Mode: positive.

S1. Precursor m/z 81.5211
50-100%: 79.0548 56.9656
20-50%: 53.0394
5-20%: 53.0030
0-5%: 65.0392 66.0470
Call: No confident match or formula. Eluted at 9.8 min.

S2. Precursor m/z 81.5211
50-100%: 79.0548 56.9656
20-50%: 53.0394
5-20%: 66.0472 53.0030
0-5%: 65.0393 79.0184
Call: Not annotated. Eluted at 8.9 min.

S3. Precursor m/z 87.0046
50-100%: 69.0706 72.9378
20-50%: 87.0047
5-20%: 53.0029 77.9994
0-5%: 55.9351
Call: No annotation. Eluted at 10.0 min.

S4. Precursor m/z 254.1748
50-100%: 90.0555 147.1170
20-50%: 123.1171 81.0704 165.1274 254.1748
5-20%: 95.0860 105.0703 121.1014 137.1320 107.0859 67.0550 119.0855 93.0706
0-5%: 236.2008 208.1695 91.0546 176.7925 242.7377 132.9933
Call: Composition C14H24NO3+; not identified further. Eluted at 8.6 min.
Assigned peaks: m/z 254.1748 precursor; m/z 208.1695 C13H22NO+ loss of CH2O2; m/z 165.1274 C11H17O+ loss of C3H7NO2; m/z 147.1170 C11H15+ loss of C3H9NO3; m/z 123.1171 C9H15+ loss of C5H9NO3; m/z 121.1014 C9H13+ loss of C5H11NO3; m/z 119.0855 C9H11+ loss of C5H13NO3; m/z 107.0859 C8H11+ loss of C6H13NO3; m/z 105.0703 C8H9+ loss of C6H15NO3; m/z 95.0860 C7H11+ loss of C7H13NO3; m/z 93.0706 C7H9+ loss of C7H15NO3; m/z 90.0555 C3H8NO2+ loss of C11H16O; m/z 81.0704 C6H9+ loss of C8H15NO3; m/z 67.0550 C5H7+ loss of C9H17NO3

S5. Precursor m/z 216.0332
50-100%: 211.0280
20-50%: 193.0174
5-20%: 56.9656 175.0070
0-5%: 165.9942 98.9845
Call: No annotation. Eluted at 9.4 min.

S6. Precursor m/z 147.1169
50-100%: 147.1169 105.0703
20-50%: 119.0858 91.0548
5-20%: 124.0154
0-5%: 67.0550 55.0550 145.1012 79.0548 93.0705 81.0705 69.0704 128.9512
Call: Composition C11H15+; not identified further. Eluted at 9.4 min.
Assigned peaks: m/z 147.1169 precursor; m/z 119.0858 C9H11+ loss of C2H4; m/z 105.0703 C8H9+ loss of C3H6; m/z 93.0705 C7H9+ loss of C4H6; m/z 91.0548 C7H7+ loss of C4H8; m/z 81.0705 C6H9+ loss of C5H6; m/z 79.0548 C6H7+ loss of C5H8; m/z 67.0550 C5H7+ loss of C6H8; m/z 55.0550 C4H7+ loss of C7H8

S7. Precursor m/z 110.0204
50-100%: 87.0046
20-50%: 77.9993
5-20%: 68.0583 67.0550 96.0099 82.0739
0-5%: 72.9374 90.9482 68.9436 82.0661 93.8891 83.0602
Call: Not annotated. Eluted at 9.5 min.

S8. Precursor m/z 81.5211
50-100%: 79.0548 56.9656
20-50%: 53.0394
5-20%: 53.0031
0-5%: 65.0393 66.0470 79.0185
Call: Not annotated. Eluted at 9.7 min.

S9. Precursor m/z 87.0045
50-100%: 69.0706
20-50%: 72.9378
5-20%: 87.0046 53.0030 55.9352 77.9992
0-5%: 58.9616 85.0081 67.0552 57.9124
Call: No confident match or formula. Eluted at 9.4 min.

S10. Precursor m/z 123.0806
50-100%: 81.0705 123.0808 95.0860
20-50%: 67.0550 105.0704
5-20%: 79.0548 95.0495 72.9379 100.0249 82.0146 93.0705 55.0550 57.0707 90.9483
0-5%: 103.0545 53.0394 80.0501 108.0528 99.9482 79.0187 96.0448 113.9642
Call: Composition C8H11O+; not identified further. Eluted at 10.1 min.
Assigned peaks: m/z 123.0808 precursor; m/z 105.0704 C8H9+ loss of H2O; m/z 95.0860 C7H11+ loss of CO; m/z 95.0495 C6H7O+ loss of C2H4; m/z 93.0705 C7H9+ loss of CH2O; m/z 81.0705 C6H9+ loss of C2H2O; m/z 79.0548 C6H7+ loss of C2H4O; m/z 67.0550 C5H7+ loss of C3H4O; m/z 57.0707 C4H9+ loss of C4H2O; m/z 55.0550 C4H7+ loss of C4H4O; m/z 53.0394 C4H5+ loss of C4H6O

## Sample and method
Sample origin: Caenorhabditis elegans
Acquired on: Q Exactive HF
Material: worm body (endo-metabolome)
Genotype: glo-1 null mutant
Method: MS2 acquisition: top5
Dataset: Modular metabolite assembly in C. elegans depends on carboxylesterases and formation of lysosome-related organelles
Tags: metabolomics, C. elegans, carboxylesterase, biosynthesis, Lysosome related organelles, Gut granules
